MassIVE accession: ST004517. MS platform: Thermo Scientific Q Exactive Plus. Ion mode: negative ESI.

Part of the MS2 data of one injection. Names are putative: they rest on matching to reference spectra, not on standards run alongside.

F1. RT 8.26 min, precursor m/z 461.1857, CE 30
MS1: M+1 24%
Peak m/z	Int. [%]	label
461.185	100	C21H33O9S- precursor
96.960	27	HO4S-
399.184	27	C20H31O6S- (CH2O3 lost)
363.217	4	C21H31O5- (H2O4S lost)
385.168	4	C19H29O6S- (C2H4O3 lost)
400.191	2
369.173	1	C19H29O5S- (C2H4O4 lost)
399.236	1
443.174	1	C21H31O8S- (H2O lost)
Call: C21H33O9S-; most likely C21H34O9S as [M-H]-. No structure assigned. Class: Steroids and steroid derivatives.

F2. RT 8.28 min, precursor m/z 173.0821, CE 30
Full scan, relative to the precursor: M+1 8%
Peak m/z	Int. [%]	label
129.092	100	C7H13O2- (CO2 lost)
173.082	63	C8H13O4- precursor
155.072	10	C8H11O3- (H2O lost)
111.081	8	C7H11O- (CH2O3 lost)
Call: C8H13O4-; most likely C8H14O4 as [M-H]-. No structure assigned.
Structure candidates for C8H14O4 [M-H]-, most likely first: 2-Propylglutaric acid, CCCC(CCC(=O)O)C(=O)O, p=0.14 | other, p=0.86

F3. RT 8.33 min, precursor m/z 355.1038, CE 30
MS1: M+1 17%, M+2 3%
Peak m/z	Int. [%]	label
121.029	100	C7H5O2-
209.045	84	C10H9O5- (C6H10O4 lost)
355.103	34	C16H19O9- precursor
165.019	5	C8H5O4- (C8H14O5 lost)
311.076	4	C14H15O8- (C2H4O lost)
Call: C16H19O9-; most likely C16H20O9 as [M-H]-. No structure assigned. Class: Benzene and substituted derivatives.
Structure candidates for C16H20O9 [M-H]-, most likely first: O=C(O)COCCOCCOC(=O)c1ccc(C(=O)OCCO)cc1 (in silico), p=0.14 | other, p=0.86

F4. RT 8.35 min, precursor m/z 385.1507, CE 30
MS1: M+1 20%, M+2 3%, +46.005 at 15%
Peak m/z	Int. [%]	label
121.029	100	C7H5O2-
385.150	66	C18H25O9- precursor
Call: C18H25O9-; most likely C18H26O9 as [M-H]-. No structure assigned. Class: Benzene and substituted derivatives.
Structure candidates for C18H26O9 [M-H]-, most likely first: O=C(O)c1ccc(C(=O)OCCOCCOCCOCCOCCO)cc1 (in silico), p=0.11 | O=C(O)c1ccccc1C(=O)OCCOCCOCCOCCOCCO (in silico), p=0.07 | O=C(OCCOCCO)c1ccccc1C(=O)OCCOCCOCCO, p=0.03 | other, p=0.79

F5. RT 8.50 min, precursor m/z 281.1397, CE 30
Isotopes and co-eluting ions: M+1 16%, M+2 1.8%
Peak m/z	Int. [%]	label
237.149	100	C14H21O3- (CO2 lost)
281.139	69	C15H21O5- precursor
111.081	41	C7H11O- (C8H10O4 lost)
125.061	34	C7H9O2- (C8H12O3 lost)
123.081	27	C8H11O- (C7H10O4 lost)
121.029	8	C7H5O2- (C8H16O3 lost)
90.001	8
179.017	6
Call: C15H21O5-; most likely C15H22O5 as [M-H]-. No structure assigned.

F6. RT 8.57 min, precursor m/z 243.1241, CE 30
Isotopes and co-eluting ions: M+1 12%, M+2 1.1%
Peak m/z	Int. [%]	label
243.124	100	C12H19O5- precursor
59.014	98	C2H3O2- (C10H16O3 lost)
183.103	48	C10H15O3- (C2H4O2 lost)
199.134	28	C11H19O3- (CO2 lost)
181.124	20	C11H17O2- (CH2O3 lost)
139.113	20	C9H15O- (C3H4O4 lost)
225.113	11	C12H17O4- (H2O lost)
61.988	6
68.945	5
Call: Ion formula C12H19O5-; adduct and structure open.

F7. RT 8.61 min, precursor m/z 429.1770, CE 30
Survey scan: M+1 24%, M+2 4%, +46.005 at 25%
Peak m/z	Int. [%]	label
121.029	100	C7H5O2-
429.176	75	C20H29O10- precursor
67.905	6
Call: C20H29O10-; most likely C20H30O10 as [M-H]-. No structure assigned. Class: Benzene and substituted derivatives.
Structure candidates for C20H30O10 [M-H]-, most likely first: O=C(O)c1ccc(C(=O)OCCOCCOCCOCCOCCOCCO)cc1 (in silico), p=0.15 | O=C(O)c1cccc(C(=O)OCCOCCOCCOCCOCCOCCO)c1 (in silico), p=0.03 | other, p=0.82

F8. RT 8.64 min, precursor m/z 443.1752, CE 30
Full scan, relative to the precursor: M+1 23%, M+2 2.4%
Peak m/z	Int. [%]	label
443.174	100	C21H31O8S- precursor
96.960	32	HO4S-
413.165	7	C20H29O7S- (CH2O lost)
383.154	3	C19H27O6S- (C2H4O2 lost)
121.029	2	C7H5O2-
Call: C21H31O8S-; most likely C21H32O8S as [M-H]-. No structure assigned. Class: Steroids and steroid derivatives.
Structure candidates for C21H32O8S [M-H]-, most likely first: CC12CCC(OS(=O)(=O)O)CC1=CCC1C2C(O)CC2(C)C1CCC2(O)C(=O)CO (in silico), p=0.13 | other, p=0.87

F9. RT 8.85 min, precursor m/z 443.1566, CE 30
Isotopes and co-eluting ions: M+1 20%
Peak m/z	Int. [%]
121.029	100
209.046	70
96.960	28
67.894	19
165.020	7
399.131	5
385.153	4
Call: Not annotated.

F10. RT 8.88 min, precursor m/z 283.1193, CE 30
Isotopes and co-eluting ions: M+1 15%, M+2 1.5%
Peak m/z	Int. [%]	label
239.129	100	C13H19O4- (CO2 lost)
283.119	85	C14H19O6- precursor
239.165	28
151.113	8	C10H15O- (C4H4O5 lost)
195.139	7	C12H19O2- (C2O4 lost)
57.034	5	C3H5O-
240.132	5
Call: C14H19O6-; most likely C14H20O6 as [M-H]-. No structure assigned.
Structure candidates for C14H20O6 [M-H]-, most likely first: Cc1c(CCCC(C)O)oc(CCC(=O)O)c1C(=O)O, p=0.19 | CC1OC1C1(C(=O)O)CCCCC1(C(=O)O)C1OC1C, p=0.05 | other, p=0.76

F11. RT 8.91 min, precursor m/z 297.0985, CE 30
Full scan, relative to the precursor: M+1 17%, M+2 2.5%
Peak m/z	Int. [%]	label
297.098	100	C14H17O7- precursor
253.108	79	C13H17O5- (CO2 lost)
191.108	23	C12H15O2- (C2H2O5 lost)
235.098	11	C13H15O4- (CH2O3 lost)
209.119	10	C12H17O3- (C2O4 lost)
83.050	5	C5H7O-
109.066	5	C7H9O- (C7H8O6 lost)
254.111	4
173.097	4	C12H13O- (C2H4O6 lost)
Call: C14H17O7-; most likely C14H18O7 as [M-H]-. No structure assigned.

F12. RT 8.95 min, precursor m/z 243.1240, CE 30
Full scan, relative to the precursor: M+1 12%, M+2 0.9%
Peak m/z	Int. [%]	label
243.124	100	C12H19O5- precursor
225.113	68	C12H17O4- (H2O lost)
207.102	21	C12H15O3- (2 H2O lost)
99.009	14	C4H3O3- (piece *C(=O)CCC(=O)O)
181.123	12	C11H17O2- (CH2O3 lost)
199.134	9	C11H19O3- (CO2 lost)
61.988	4
68.943	3
Call: Level 2: 4-Oxododecanedioic acid | C12H20O5 | [M-H]- | O=C(O)CCCCCCCC(=O)CCC(=O)O In shorthand, FA 12:2;O3. Stereochemistry is not determined. Class: Organic acids and derivatives / Keto acids and derivatives.

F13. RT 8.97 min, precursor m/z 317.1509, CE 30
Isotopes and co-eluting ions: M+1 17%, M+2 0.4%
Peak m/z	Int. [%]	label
317.151	100	C17H21N2O4- precursor
120.082	25	C8H10N- (C9H11NO4 lost)
148.077	23	C9H10NO- (C8H11NO3 lost)
193.074	14	C10H11NO3-•
124.076	6	C7H10NO- (C10H11NO3 lost)
225.064	6
164.072	6	C9H10NO2- (C8H11NO2 lost)
150.092	4	C9H12NO- (C8H9NO3 lost)
289.156	2	C16H21N2O3- (CO lost)
194.083	2	C10H12NO3- (C7H9NO lost)
271.145	2	C16H19N2O2- (CH2O2 lost)
132.082	1	C9H10N- (C8H11NO4 lost)
96.960	1
152.071	1	C8H10NO2- (C9H11NO2 lost)
Call: Ion formula probably C17H21N2O4-.

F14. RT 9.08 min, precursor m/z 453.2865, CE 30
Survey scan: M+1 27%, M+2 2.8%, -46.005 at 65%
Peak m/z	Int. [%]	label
407.280	100	C24H39O5- (CH2O2 lost)
67.882	9
408.283	8
Call: Ion formula C25H41O7-; adduct and structure open. Class: Steroids and steroid derivatives.

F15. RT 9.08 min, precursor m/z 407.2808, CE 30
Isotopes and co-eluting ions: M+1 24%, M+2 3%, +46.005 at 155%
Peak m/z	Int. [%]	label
407.280	100	C24H39O5- precursor
343.264	8	C23H35O2- (CH2O2 + H2O lost)
361.276	2
197.046	2	C9H9O5-
341.248	1	C23H33O2- (CH6O3 lost)
69.035	1	C4H5O-
344.267	1
71.050	1	C4H7O-
Call: Ion formula C24H39O5-; adduct and structure open. Class: Steroids and steroid derivatives.

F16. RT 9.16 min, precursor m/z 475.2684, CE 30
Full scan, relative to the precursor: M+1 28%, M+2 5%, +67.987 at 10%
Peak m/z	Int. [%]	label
407.280	100	C24H39O5- (CHNaO2 lost)
475.268	92	C25H40NaO7- precursor
408.284	9
343.264	8	C23H35O2- (C2H5NaO5 lost)
429.262	4	C24H38NaO5- (CH2O2 lost)
Call: Ion formula C25H40NaO7-; adduct and structure open. Another ion of the same compound would help confirm this.

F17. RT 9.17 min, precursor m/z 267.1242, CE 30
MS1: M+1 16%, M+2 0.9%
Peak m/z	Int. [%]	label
59.014	100	C2H3O2-
223.134	58	C13H19O3- (CO2 lost)
96.960	7
161.134	5	C12H17- (C2H2O5 lost)
87.009	4	C3H3O3- (C11H16O2 lost)
121.029	4	C7H5O2- (C7H14O3 lost)
207.103	4	C12H15O3- (C2H4O2 lost)
149.025	4	C8H5O3- (C6H14O2 lost)
Call: C14H19O5-; most likely C14H20O5 as [M-H]-. No structure assigned.

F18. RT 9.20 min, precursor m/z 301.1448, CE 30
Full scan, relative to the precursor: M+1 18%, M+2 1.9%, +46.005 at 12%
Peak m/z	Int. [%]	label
301.144	100	C18H21O4- precursor
253.123	29	C17H17O2- (CH4O2 lost)
271.134	9	C17H19O3- (CH2O lost)
67.994	4
67.998	3
241.123	3	C16H17O2- (C2H4O2 lost)
253.098	2
107.050	2	C7H7O- (piece *Cc1cccc(O)c1)
121.029	2	C7H5O2- (C11H16O2 lost)
254.126	2
283.133	1	C18H19O3- (H2O lost)
146.074	1
59.014	1
Call: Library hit: Enterodiol; C18H22O4; [M-H]-; OCC(Cc1cccc(O)c1)C(CO)Cc1cccc(O)c1. Compound class: Lignans, neolignans and related compounds > Dibenzylbutane lignans.

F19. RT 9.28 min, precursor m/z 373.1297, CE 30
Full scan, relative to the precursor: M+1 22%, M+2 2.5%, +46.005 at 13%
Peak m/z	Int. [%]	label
193.051	100	C10H9O4- (C10H12O3 lost)
178.027	20	C9H6O4-•
134.037	14	C8H6O2-•
149.061	12	C9H9O2-
Call: C20H21O7-; most likely C20H22O7 as [M-H]-. No structure assigned. Class: Cinnamic acids and derivatives.

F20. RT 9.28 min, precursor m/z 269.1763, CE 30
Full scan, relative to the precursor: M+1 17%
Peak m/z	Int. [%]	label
269.176	100	C15H25O4- precursor
153.092	11	C9H13O2- (C6H12O2 lost)
225.186	5	C14H25O2- (CO2 lost)
138.068	5	C8H10O2-•
207.176	3	C14H23O- (CH2O3 lost)
168.115	2
67.927	2
67.924	2
115.077	1	C6H11O2- (C9H14O2 lost)
67.930	1
225.149	1	C13H21O3- (C2H4O lost)
Call: C15H25O4-; most likely C15H26O4 as [M-H]-. No structure assigned.

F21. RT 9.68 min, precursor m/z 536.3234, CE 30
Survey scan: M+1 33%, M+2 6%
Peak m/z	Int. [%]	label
536.324	100	C29H46NO8- precursor
128.035	37	C5H6NO3-
407.280	26	C24H39O5- (C5H7NO3 lost)
102.056	12	C4H8NO2-
146.046	7	C5H8NO4-
492.333	4	C28H46NO6- (CO2 lost)
518.313	3	C29H44NO7- (H2O lost)
408.286	3
Call: Ion formula C29H46NO8-; adduct and structure open. Class: Steroids and steroid derivatives.

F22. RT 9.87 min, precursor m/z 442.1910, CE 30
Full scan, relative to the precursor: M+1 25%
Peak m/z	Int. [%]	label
442.190	100	C21H32NO7S- precursor
264.091	13	C10H18NO5S- (C11H14O2 lost)
79.957	8
424.182	5
68.044	5
106.981	3	C2H3O3S-
80.965	2	HO3S-
262.111	2	C11H20NO4S- (C10H12O3 lost)
124.008	2	C2H6NO3S-
177.092	2	C11H13O2-
162.069	1	C10H10O2-•
96.960	1	HO4S-
211.016	1
193.095	1
Call: C21H32NO7S-; most likely C21H33NO7S as [M-H]-. No structure assigned.

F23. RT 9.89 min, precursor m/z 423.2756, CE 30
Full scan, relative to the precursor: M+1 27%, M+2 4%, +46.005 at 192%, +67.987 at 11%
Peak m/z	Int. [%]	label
423.275	100	C24H39O6- precursor
263.202	2	C17H27O2- (C7H12O4 lost)
69.035	2	C4H5O-
405.263	1	C24H37O5- (H2O lost)
83.050	1	C5H7O-
67.970	1
233.154	1	C15H21O2- (C9H18O4 lost)
359.258	1
341.250	1
299.238	1	C21H31O- (C3H8O5 lost)
Call: Ion formula C24H39O6-; adduct and structure open. Class: Steroids and steroid derivatives.

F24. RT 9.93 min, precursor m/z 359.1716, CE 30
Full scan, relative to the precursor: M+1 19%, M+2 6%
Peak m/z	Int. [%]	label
359.171	100	C17H27O8- precursor
87.009	42	C3H3O3-
271.155	36	C14H23O5- (C3H4O3 lost)
315.181	22	C16H27O6- (CO2 lost)
227.165	15	C13H23O3- (C4H4O5 lost)
209.154	8	C13H21O2- (C4H6O6 lost)
297.172	5
171.102	4	C9H15O3- (C8H12O5 lost)
253.145	4	C14H21O4- (C3H6O4 lost)
195.069	3
62.025	3
100.009	3
305.023	3
66.084	2
Call: C17H27O8-; most likely C17H28O8 as [M-H]-. No structure assigned.

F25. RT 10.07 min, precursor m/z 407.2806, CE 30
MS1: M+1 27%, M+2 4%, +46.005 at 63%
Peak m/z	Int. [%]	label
407.280	100	C24H39O5- precursor
343.264	3	C23H35O2- (CH2O2 + H2O lost)
361.275	3	C23H37O3- (CH2O2 lost)
363.291	1	C23H39O3- (CO2 lost)
371.258	1	C24H35O3- (2 H2O lost)
325.254	1	C23H33O- (CH6O4 lost)
345.280	1	C23H37O2- (CH2O3 lost)
69.035	1	C4H5O-
Call: Ion formula C24H39O5-; adduct and structure open. Class: Steroids and steroid derivatives.

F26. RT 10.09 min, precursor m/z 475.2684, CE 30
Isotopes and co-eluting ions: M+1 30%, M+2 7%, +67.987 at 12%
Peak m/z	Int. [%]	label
407.280	100	C24H39O5- (CHNaO2 lost)
475.268	84	C25H40NaO7- precursor
408.283	11
Call: Ion formula C25H40NaO7-; adduct and structure open. Another ion of the same compound would help confirm this.

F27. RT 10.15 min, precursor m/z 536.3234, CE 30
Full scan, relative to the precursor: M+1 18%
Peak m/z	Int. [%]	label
536.323	100	C29H46NO8- precursor
128.035	41	C5H6NO3-
407.281	22
102.056	15	C4H8NO2-
491.231	8
Call: Ion formula C29H46NO8-; adduct and structure open. Class: Steroids and steroid derivatives.

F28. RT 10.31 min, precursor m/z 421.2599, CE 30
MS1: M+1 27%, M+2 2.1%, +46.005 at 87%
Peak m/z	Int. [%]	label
421.260	100	C24H37O6- precursor
377.271	10	C23H37O4- (CO2 lost)
349.239	7	C21H33O4- (C3H4O2 lost)
403.250	5	C24H35O5- (H2O lost)
347.224	1
361.240	1
378.270	1
337.201	1	C19H29O5- (C5H8O lost)
281.244	1
384.774	1
404.250	1
Call: Ion formula C24H37O6-; adduct and structure open.

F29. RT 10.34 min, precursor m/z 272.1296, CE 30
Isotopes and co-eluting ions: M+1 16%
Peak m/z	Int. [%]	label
272.129	100	C16H18NO3- precursor
159.045	8	C10H7O2- (C6H11NO lost)
187.040	4	C11H7O3- (C5H11N lost)
146.037	3	C9H6O2-•
230.119	2	C14H16NO2- (C2H2O lost)
145.029	1	C9H5O2- (C7H13NO lost)
158.102	1
91.054	1
150.049	1
Call: C16H18NO3-; most likely C16H19NO3 as [M-H]-. No structure assigned.
Structure candidates for C16H19NO3 [M-H]-, most likely first: O=C(C=CC=Cc1ccc(O)c(O)c1)N1CCCCC1, p=0.24 | other, p=0.76

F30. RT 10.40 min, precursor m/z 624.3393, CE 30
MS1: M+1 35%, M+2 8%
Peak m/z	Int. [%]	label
624.339	100	C32H50NO11- precursor
74.025	31	C2H4NO2-
448.307	21	C26H42NO5- (C6H8O6 lost)
113.024	9	C5H5O3-
85.029	6	C4H5O2-
75.009	4	C2H3O3-
175.025	4	C6H7O6-
449.310	3
71.014	3	C3H3O2-
606.330	2	C32H48NO10- (H2O lost)
562.334	2
337.749	1
99.009	1	C4H3O3-
Call: C32H50NO11-; most likely C32H51NO11 as [M-H]-. No structure assigned. Class: Steroids and steroid derivatives.
Structure candidates for C32H51NO11 [M-H]-, most likely first: Glycochenodeoxycholic acid 3-glucuronide, CC(CCC(=O)NCC(=O)O)C1CCC2C3C(O)CC4CC(OC5OC(C(=O)O)C(O)C(O)C5O)CCC4(C)C3CCC12C, p=0.18 | CC(CCC(=O)NCC(=O)O)C1CCC2C3CCC4CC(OC5OC(C(=O)O)C(O)C(O)C5O)CCC4(C)C3CC(O)C12C (in silico), p=0.04 | other, p=0.78

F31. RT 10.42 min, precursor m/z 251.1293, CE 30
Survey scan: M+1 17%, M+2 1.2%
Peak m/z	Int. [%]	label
251.129	100	C14H19O4- precursor
233.119	28	C14H17O3- (H2O lost)
207.139	20	C13H19O2- (CO2 lost)
189.129	15	C13H17O- (CH2O3 lost)
123.045	5	C7H7O2- (C7H12O2 lost)
135.045	3	C8H7O2- (C6H12O2 lost)
234.123	2
191.107	2	C12H15O2- (C2H4O2 lost)
Call: C14H19O4-; most likely C14H20O4 as [M-H]-. No structure assigned.
Structure candidates for C14H20O4 [M-H]-, most likely first: O=C(O)CCCCCCCc1cc(O)cc(O)c1 (in silico), p=0.13 | other, p=0.87

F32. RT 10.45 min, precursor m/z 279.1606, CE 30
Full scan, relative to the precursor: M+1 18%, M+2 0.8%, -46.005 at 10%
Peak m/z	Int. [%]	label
279.160	100	C16H23O4- precursor
235.171	43	C15H23O2- (CO2 lost)
261.149	16	C16H21O3- (H2O lost)
163.113	15	C11H15O- (C5H8O3 lost)
217.160	6	C15H21O- (CH2O3 lost)
71.050	5	C4H7O-
96.960	4
219.139	3	C14H19O2- (C2H4O2 lost)
236.173	3
273.075	2
Call: Ion formula C16H23O4-; adduct and structure open.

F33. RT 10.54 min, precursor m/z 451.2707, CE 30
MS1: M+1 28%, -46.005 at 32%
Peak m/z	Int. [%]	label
405.265	100	C24H37O5- (CH2O2 lost)
406.268	10
68.026	5
Call: Ion formula C25H39O7-; adduct and structure open. Class: Steroids and steroid derivatives.
